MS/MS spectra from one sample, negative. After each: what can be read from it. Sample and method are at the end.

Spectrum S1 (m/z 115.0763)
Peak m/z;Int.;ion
59.013;0.13;C2H3O2- loss of C4H8
70.929;0.11;
71.013;1.00;C3H3O2- loss of C3H8
74.941;0.10;
78.009;0.11;
80.936;0.11;
90.883;0.10;
91.864;0.10;
Result: Ion C6H11O2-, likely [M-H]- of C6H12O2; structure open. Estimated probability 0.95. RT = 331 s CE 35.

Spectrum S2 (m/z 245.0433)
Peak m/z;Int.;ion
59.014;0.02;
78.959;1.00;O3P- loss of C6H14O5
96.969;0.08;H2O4P- loss of C6H12O4
152.995;0.75;C3H6O5P- loss of C3H8O3
171.006;0.29;C3H8O6P- loss of C3H6O2
245.043;0.44;C6H14O8P- precursor
Result: The ion is C6H14O8P-. Estimated probability 1.00. RT = 337 s CE 35.

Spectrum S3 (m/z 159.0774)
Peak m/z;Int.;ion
59.014;1.00;C2H3O2- loss of C4H8N2O
61.018;0.06;
Result: The ion is C6H11N2O3-. Estimated probability 0.93. RT = 343 s CE 35.

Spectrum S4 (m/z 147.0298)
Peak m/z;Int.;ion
57.034;0.61;C3H5O- loss of C2H2O4
61.988;0.16;
85.029;0.64;C4H5O2- loss of CH2O3
101.024;0.30;C4H5O3- loss of CH2O2
103.040;0.34;C4H7O3- loss of CO2
116.986;0.05;
129.019;1.00;C5H5O4- loss of H2O
147.029;0.10;C5H7O5- precursor
Result: [M-H]- of 2-Hydroxyglutaric acid (C5H8O5); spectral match. C(CC(=O)O)C(O)C(=O)O Could also be 3-Hydroxyglutaric acid (O=C(O)CC(O)CC(=O)O). Belongs to Organic acids and derivatives > Hydroxy acids and derivatives. RT = 344 s CE 35.

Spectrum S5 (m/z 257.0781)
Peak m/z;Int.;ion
59.014;0.72;C2H3O2- loss of C8H10N2O4
62.992;0.14;
78.942;0.12;
82.029;0.22;C4H4NO- loss of C6H9NO5
108.901;0.35;
128.035;1.00;C5H6NO3- loss of C5H7NO3
142.051;0.11;C6H8NO3- loss of C4H5NO3
174.991;0.13;
208.011;0.15;
239.067;0.17;C10H11N2O5- loss of H2O
246.039;0.13;
Result: The ion is C10H13N2O6-. Likely class: Carboxylic acids and derivatives. Estimated probability 1.00. RT = 351 s CE 35.

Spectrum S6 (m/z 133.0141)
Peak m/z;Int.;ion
59.014;0.02;
71.014;1.00;C3H3O2- loss of CH2O3
72.993;0.27;C2HO3- loss of C2H4O2
89.024;0.08;C3H5O3- loss of CO2
115.003;0.94;C4H3O4- loss of H2O
133.014;0.20;C4H5O5- precursor
Result: The ion is C4H5O5-. Likely class: Hydroxy acids and derivatives. Estimated probability 1.00. RT = 360 s CE 35.

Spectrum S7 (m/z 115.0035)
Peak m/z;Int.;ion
65.030;0.22;
68.003;0.24;
71.013;1.00;C3H3O2- loss of CO2
71.015;0.23;
101.096;0.19;
Result: Ion C4H3O4-, likely [M-H]- of C4H4O4; structure open. Estimated probability 0.92. RT = 363 s CE 35.
Structure candidates for C4H4O4 [M-H]-, most likely first: 26% Fumaric acid, O=C(O)C=CC(=O)O | 74% not listed

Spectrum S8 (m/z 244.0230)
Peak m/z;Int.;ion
59.013;0.03;
96.960;0.17;
102.056;0.78;C4H8NO2- loss of CH3O6P
128.035;0.56;C5H6NO3- loss of H5O5P
146.046;1.00;C5H8NO4- loss of H3PO4
168.027;0.02;
184.001;0.22;C3H7NO6P- loss of C2H4O2
Result: Best ion formula, uncertain: C5H11NO8P-. Likely class: Carboxylic acids and derivatives. Estimated probability 0.72. RT = 364 s CE 35.

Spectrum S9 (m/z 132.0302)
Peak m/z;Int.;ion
61.925;0.06;
71.014;0.65;C3H3O2- loss of CH3NO2
88.040;1.00;C3H6NO2- loss of CO2
115.003;0.50;C4H3O4- loss of NH3
132.030;0.18;C4H6NO4- precursor
Result: [M-H]- of C4H7NO4: Aspartic acid, NC(CC(=O)O)C(=O)O. Likely class: Carboxylic acids and derivatives. Estimated probability 0.97. RT = 364 s CE 35.
Structure candidates for C4H7NO4 [M-H]-, most likely first: 97% Aspartic acid, NC(CC(=O)O)C(=O)O | 3% not listed

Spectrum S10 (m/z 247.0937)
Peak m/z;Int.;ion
74.024;0.78;C2H4NO2- loss of C7H11NO4
82.029;0.22;C4H4NO- loss of C5H11NO5
84.045;0.19;C4H6NO- loss of C5H9NO5
85.040;0.17;C3H5N2O- loss of C6H10O5
96.969;0.12;
101.933;0.19;
102.056;0.70;C4H8NO2- loss of C5H7NO4
115.087;0.12;C5H11N2O- loss of C4H4O5
118.051;0.68;C4H8NO3- loss of C5H7NO3
128.035;0.80;C5H6NO3- loss of C4H9NO3
141.067;0.81;C6H9N2O2- loss of C3H6O4
146.045;0.55;C5H8NO4- loss of C4H7NO2
159.077;0.30;C6H11N2O3- loss of C3H4O3
175.076;0.20;
176.083;0.12;
185.056;1.00;C7H9N2O4- loss of C2H6O2
185.092;0.13;C8H13N2O3- loss of CH2O3
247.093;0.25;C9H15N2O6- precursor
Result: Ion C9H15N2O6-, likely [M-H]- of C9H16N2O6; structure open. Likely class: Carboxylic acids and derivatives. Estimated probability 0.98. RT = 366 s CE 35.
Structure candidates for C9H16N2O6 [M-H]-, most likely first: 18% Thr-Glu, CC(O)C(N)C(=O)NC(CCC(=O)O)C(=O)O | 12% Glu-Thr, CC(O)C(NC(=O)C(N)CCC(=O)O)C(=O)O | 70% not listed

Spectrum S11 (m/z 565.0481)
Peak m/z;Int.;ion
78.959;0.60;O3P-
96.969;0.33;H2O4P-
111.019;0.07;C4H3N2O2-
138.980;0.05;C2H4O5P-
150.006;0.02;
150.979;0.03;C3H4O5P-
158.925;0.14;
184.001;0.02;
211.001;0.08;C5H8O7P-
241.012;0.14;C6H10O8P-
272.957;0.07;
280.023;0.06;
305.018;0.04;
320.978;0.05;C6H11O11P2-
323.028;1.00;
384.984;0.08;C9H11N2O11P2- loss of C6H12O6
565.047;0.29;C15H23N2O17P2- precursor
Result: [M-H]- of Uridine diphosphate glucose (C15H24N2O17P2); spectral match. O=c1nc(O)ccn1C1OC(COP(=O)(O)OP(=O)(O)OC2OC(CO)C(O)C(O)C2O)C(O)C1O No standard was run, so an isomer is possible. Class: Nucleosides, nucleotides, and analogues / Pyrimidine nucleotides. RT = 366 s CE 35.

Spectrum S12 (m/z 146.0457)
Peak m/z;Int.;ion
102.056;1.00;C4H8NO2- loss of CO2
128.035;0.38;C5H6NO3- loss of H2O
146.045;0.14;C5H8NO4- precursor
Result: [M-H]- of C5H9NO4: glutamic acid, NC(CCC(=O)O)C(=O)O. Likely class: Carboxylic acids and derivatives. Estimated probability 0.96. RT = 367 s CE 35.
Structure candidates for C5H9NO4 [M-H]-, most likely first: 96% glutamic acid, NC(CCC(=O)O)C(=O)O | 4% not listed

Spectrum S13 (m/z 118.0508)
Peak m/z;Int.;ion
59.014;1.00;C2H3O2- loss of C2H5NO
74.024;0.96;C2H4NO2- loss of C2H4O
87.919;0.06;
93.129;0.07;
99.896;0.07;
118.051;0.13;C4H8NO3- precursor
Result: Ion C4H8NO3-, likely [M-H]- of C4H9NO3; structure open. Estimated probability 0.95. RT = 369 s CE 35.
Structure candidates for C4H9NO3 [M-H]-, most likely first: 26% .gamma.-Amino-.beta.-hydroxybutyric acid, NCC(O)CC(=O)O | 4% 2-(1-hydroxyethoxy)acetamide, CC(O)OCC(N)=O | 4% threonine, CC(O)C(N)C(=O)O | 66% not listed

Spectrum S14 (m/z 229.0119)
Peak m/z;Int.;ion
71.013;0.02;
78.959;1.00;O3P- loss of C5H10O5
96.969;0.70;H2O4P- loss of C5H8O4
138.980;0.10;C2H4O5P- loss of C3H6O3
211.001;0.03;
Result: The ion is C5H10O8P-. Estimated probability 1.00. RT = 370 s CE 35.

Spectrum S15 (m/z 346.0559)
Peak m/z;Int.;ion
78.959;1.00;O3P-
96.969;0.34;H2O4P-
134.047;0.16;C5H4N5-
150.980;0.03;C3H4O5P- loss of C7H9N5O2
176.947;0.02;
184.084;0.02;
211.000;0.04;C5H8O7P- loss of C5H5N5
242.871;0.02;
250.314;0.02;
346.055;0.24;C10H13N5O7P- precursor
Result: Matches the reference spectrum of adenosine 5'-monophosphate. Formula C10H14N5O7P, ion [M-H]-, structure Nc1ncnc2c1ncn2C1OC(COP(=O)(O)O)C(O)C1O. Ambiguous: 3'-AMP (Nc1ncnc2c1ncn2C1OC(CO)C(OP(=O)(O)O)C1O) fits too. (Nucleosides, nucleotides, and analogues / Purine nucleotides). RT = 371 s CE 35.

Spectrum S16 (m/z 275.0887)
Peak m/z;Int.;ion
78.959;0.14;
84.045;0.06;C4H6NO- loss of C6H9NO6
96.969;0.11;
102.056;0.33;C4H8NO2- loss of C6H7NO5
115.864;0.07;
126.085;0.07;
127.051;0.11;C5H7N2O2- loss of C5H8O5
128.035;1.00;C5H6NO3- loss of C5H9NO4
140.137;0.06;
146.046;0.60;C5H8NO4- loss of C5H7NO3
150.185;0.06;
158.931;0.07;
267.820;0.07;
Result: The ion is C10H15N2O7-. Likely class: Carboxylic acids and derivatives. Estimated probability 1.00. RT = 373 s CE 35.

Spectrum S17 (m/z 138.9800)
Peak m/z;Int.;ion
78.959;1.00;O3P- loss of C2H4O2
108.021;0.06;
Result: The ion is C2H4O5P-. Estimated probability 1.00. RT = 375 s CE 35.

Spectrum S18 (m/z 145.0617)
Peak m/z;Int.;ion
58.029;0.19;C2H4NO- loss of C3H5NO2
59.014;0.69;C2H3O2- loss of C3H6N2O
67.030;0.11;C3H3N2- loss of C2H6O3
69.992;0.13;
74.024;0.26;C2H4NO2- loss of C3H5NO
84.045;0.44;C4H6NO- loss of CH3NO2
109.040;0.52;C5H5N2O- loss of 2 H2O
127.051;1.00;C5H7N2O2- loss of H2O
128.035;0.38;C5H6NO3- loss of NH3
139.039;0.10;
145.061;0.42;C5H9N2O3- precursor
Result: The ion is C5H9N2O3-. Estimated probability 0.97. RT = 376 s CE 35.

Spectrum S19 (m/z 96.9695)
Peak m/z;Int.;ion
78.959;1.00;O3P- loss of H2O
96.969;0.05;H2O4P- precursor
Result: The ion is H2O4P-. May be an in-source fragment. Estimated probability 0.94. RT = 379 s CE 35.

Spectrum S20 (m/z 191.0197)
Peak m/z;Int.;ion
57.034;0.07;C3H5O- loss of C3H2O6
59.013;0.03;C2H3O2- acetate or sugar cross-ring ion
67.019;0.07;C4H3O- loss of C2H4O6
72.993;0.02;
73.029;0.04;
85.029;0.32;C4H5O2- loss of C2H2O5
87.008;0.55;C3H3O3- loss of C3H4O4
111.008;1.00;C5H3O3- loss of CH4O4
129.019;0.04;C5H5O4- loss of CH2O3
191.019;0.05;C6H7O7- precursor
Result: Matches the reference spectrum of Citric acid. Formula C6H8O7, ion [M-H]-, structure O=C(O)CC(O)(CC(=O)O)C(=O)O. (Organic acids and derivatives > Carboxylic acids and derivatives). RT = 379 s CE 35.

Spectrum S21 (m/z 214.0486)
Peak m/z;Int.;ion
78.959;1.00;O3P- loss of C5H13NO3
140.011;0.42;C2H7NO4P- loss of C3H6O2
152.995;0.11;C3H6O5P- loss of C2H7NO
214.048;0.19;C5H13NO6P- precursor
Result: The ion is C5H13NO6P-. Likely class: Glycerophospholipids. Estimated probability 1.00. RT = 382 s CE 35.

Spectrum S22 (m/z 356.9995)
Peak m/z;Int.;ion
78.959;0.36;O3P-
96.969;1.00;H2O4P-
138.980;0.12;C2H4O5P-
168.991;0.05;C3H6O6P- loss of C3H9O7P
176.936;0.05;
199.001;0.07;C4H8O7P- loss of C2H7O6P
259.022;0.45;C6H12O9P- loss of H3PO4
Result: The ion is C6H15O13P2-. Estimated probability 0.99. RT = 383 s CE 35.

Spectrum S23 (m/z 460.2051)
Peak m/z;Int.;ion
87.056;0.06;C3H7N2O-
88.040;0.16;C3H6NO2-
127.051;0.03;C5H7N2O2-
127.087;0.03;C6H11N2O-
128.035;0.07;C5H6NO3-
154.098;0.06;C7H12N3O-
155.082;0.03;C7H11N2O2-
156.113;0.04;C7H14N3O-
171.077;0.05;C7H11N2O3-
181.098;0.03;C9H13N2O2-
199.072;0.04;C8H11N2O4-
200.104;0.27;C8H14N3O3-
260.124;0.07;C10H18N3O5-
353.146;0.05;C15H21N4O6- loss of C3H9NO3
371.157;0.10;C15H23N4O7- loss of C3H7NO2
424.184;0.03;C18H26N5O7- loss of 2 H2O
442.194;0.24;C18H28N5O8- loss of H2O
460.204;1.00;C18H30N5O9- precursor
Result: Ion C18H30N5O9-, likely [M-H]- of C18H31N5O9; structure open. Likely class: Carboxylic acids and derivatives. Estimated probability 0.99. RT = 386 s CE 35.
Structure candidates for C18H31N5O9 [M-H]-, most likely first: 34% Ala-gamma-Glu-meso-Dap-Ala, CC(N)C(=O)NC(CCC(=O)NC(CCCC(N)C(=O)O)C(=O)NC(C)C(=O)O)C(=O)O | 66% not listed

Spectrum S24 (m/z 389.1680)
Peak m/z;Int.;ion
59.014;1.00;C2H3O2-
78.958;0.07;
88.040;0.03;
93.943;0.03;
96.969;0.04;
127.087;0.03;
128.035;0.10;C5H6NO3-
128.072;0.14;C6H10NO2-
131.978;0.03;
145.098;0.04;C6H13N2O2-
155.083;0.03;
171.077;0.07;C7H11N2O3-
189.088;0.49;C7H13N2O4-
199.072;0.07;C8H11N2O4- loss of C7H14N2O4
265.099;0.03;
333.785;0.03;
371.157;0.11;C15H23N4O7- loss of H2O
389.167;0.21;C15H25N4O8- precursor
Result: Ion C15H25N4O8-, likely [M-H]- of C15H26N4O8; structure open. Estimated probability 0.98. RT = 389 s CE 35.
Structure candidates for C15H26N4O8 [M-H]-, most likely first: 45% alanyl-gamma-glutamyl-meso-diaminopimelic acid, CC(N)C(=O)NC(CCC(=O)NC(CCCC(N)C(=O)O)C(=O)O)C(=O)O | 17% CC(N)C(=O)NC(CCC(=O)O)C(=O)NC(CCCC(N)C(=O)O)C(=O)O | 38% not listed

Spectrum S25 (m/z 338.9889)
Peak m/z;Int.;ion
78.959;0.43;O3P-
96.969;1.00;H2O4P-
138.980;0.04;
150.980;0.02;
158.925;0.05;
168.991;0.02;
176.935;0.05;
241.012;0.10;C6H10O8P- loss of H3PO4
338.988;0.05;C6H13O12P2- precursor
Result: Ion C6H13O12P2-, likely [M-H]- of C6H14O12P2; structure open. Likely class: Organooxygen compounds. Estimated probability 0.99. RT = 390 s CE 35.
Structure candidates for C6H14O12P2 [M-H]-, most likely first: 30% Fosfructose, O=P(O)(O)OCC1OC(O)(COP(=O)(O)O)C(O)C1O | 14% 1,6-di-O-phosphono-fructose, O=C(COP(=O)(O)O)C(O)C(O)C(O)COP(=O)(O)O | 13% Fructose 2,6-bisphosphate, O=P(O)(O)OCC1OC(CO)(OP(=O)(O)O)C(O)C1O | 43% not listed

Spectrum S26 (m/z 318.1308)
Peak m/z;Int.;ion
58.938;0.08;
96.969;0.09;
108.901;0.09;
111.045;0.09;C6H7O2-
112.148;0.08;
127.051;0.10;C5H7N2O2- loss of C7H13NO5
128.035;0.63;C5H6NO3- loss of C7H14N2O4
128.071;0.26;C6H10NO2- loss of C6H10N2O5
128.867;0.07;
189.088;1.00;C7H13N2O4- loss of C5H7NO3
259.874;0.09;
282.111;0.09;
300.119;0.21;C12H18N3O6- loss of H2O
318.131;0.10;C12H20N3O7- precursor
Result: The ion is C12H20N3O7-. Likely class: Carboxylic acids and derivatives. Estimated probability 1.00. RT = 392 s CE 35.

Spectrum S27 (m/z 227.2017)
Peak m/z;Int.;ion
53.936;0.07;
59.014;1.00;C2H3O2- loss of C12H24
78.959;0.11;
80.049;0.07;
128.983;0.08;
153.953;0.08;
166.983;0.17;
227.201;0.99;C14H27O2- precursor
Result: Ion C14H27O2-, likely [M-H]- of C14H28O2; structure open. Estimated probability 0.93. RT = 413 s CE 35.
Structure candidates for C14H28O2 [M-H]-, most likely first: 46% Myristic acid, CCCCCCCCCCCCCC(=O)O | 54% not listed

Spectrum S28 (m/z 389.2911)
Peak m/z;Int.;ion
59.014;1.00;C2H3O2-
84.886;0.02;
140.848;0.02;
141.017;0.04;
155.079;0.02;
166.166;0.02;
239.082;0.03;
Result: The ion is C21H41O6-. Estimated probability 0.91. RT = 453 s CE 35.

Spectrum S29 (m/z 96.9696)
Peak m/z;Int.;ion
60.993;0.44;
70.054;0.03;
78.959;1.00;O3P- loss of H2O
86.116;0.04;
96.969;0.04;H2O4P- precursor
Result: The ion is H2O4P-. May be an in-source fragment. Estimated probability 0.95. RT = 473 s CE 35.

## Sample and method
Sample origin: Vibrio cholerae
Acquired on: Thermo Fusion Orbitrap
Study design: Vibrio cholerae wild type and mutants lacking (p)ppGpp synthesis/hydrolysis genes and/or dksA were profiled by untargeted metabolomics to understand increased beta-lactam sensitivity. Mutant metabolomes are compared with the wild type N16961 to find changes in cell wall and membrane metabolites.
This injection: material: bacterial cells; method: hilic neg; strain: N16961 background
Study: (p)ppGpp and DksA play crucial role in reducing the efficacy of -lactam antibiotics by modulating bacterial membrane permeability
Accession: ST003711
